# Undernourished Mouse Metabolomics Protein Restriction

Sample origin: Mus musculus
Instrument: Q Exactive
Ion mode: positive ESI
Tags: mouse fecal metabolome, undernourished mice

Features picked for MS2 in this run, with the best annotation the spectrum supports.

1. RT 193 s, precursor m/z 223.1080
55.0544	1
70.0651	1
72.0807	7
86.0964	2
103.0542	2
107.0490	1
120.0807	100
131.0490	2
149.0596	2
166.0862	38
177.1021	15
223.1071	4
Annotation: Neutral formula C11H14N2O3 ([M+H]+); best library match Glycyl-L-phenylalanine, SMILES NCC(=O)NC(Cc1ccccc1)C(=O)O. (Carboxylic acids and derivatives).
Assigned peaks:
223.1071 C11H15N2O3+ (precursor)
177.1021 C10H13N2O+
166.0862 C9H12NO2+ (*NC(Cc1ccccc1)C(=O)O)
149.0596 C9H9O2+ (*C(Cc1ccccc1)C(=O)O)
131.0490 C9H7O+
120.0807 C8H10N+ phenylalanine immonium
103.0542 C8H7+

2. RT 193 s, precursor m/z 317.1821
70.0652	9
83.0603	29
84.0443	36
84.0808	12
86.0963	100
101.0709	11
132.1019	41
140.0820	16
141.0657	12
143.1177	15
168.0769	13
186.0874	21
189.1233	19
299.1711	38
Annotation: C13H25N4O5+; most likely C13H24N4O5 as [M+H]+. No structure assigned.
Assigned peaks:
299.1711 C13H23N4O4+
189.1233 C8H17N2O3+
186.0874 C7H12N3O3+
168.0769 C7H10N3O2+
143.1177 C7H15N2O+
141.0657 C6H9N2O2+
140.0820 C6H10N3O+
132.1019 C6H14NO2+
101.0709 C4H9N2O+
86.0963 C5H12N+
84.0808 C5H10N+
84.0443 C4H6NO+
83.0603 C4H7N2+
70.0652 C4H8N+

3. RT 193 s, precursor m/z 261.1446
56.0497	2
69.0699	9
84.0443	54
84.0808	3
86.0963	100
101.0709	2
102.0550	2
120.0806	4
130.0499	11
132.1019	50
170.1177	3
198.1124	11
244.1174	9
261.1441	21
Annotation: gamma-Glutamylleucine, C11H20N2O5, [M+H]+, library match (level 2). SMILES CC(C)CC(N=C(O)CCC(N)C(=O)O)C(=O)O Regioisomers cannot be ruled out by MS2. Class: Carboxylic acids and derivatives.
Assigned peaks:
261.1441 C11H21N2O5+ (precursor)
244.1174 C11H18NO5+
198.1124 C10H16NO3+
170.1177 C9H16NO2+
132.1019 C6H14NO2+
130.0499 C5H8NO3+
102.0550 C4H8NO2+
86.0963 C5H12N+
84.0443 C4H6NO+
56.0497 C3H6N+
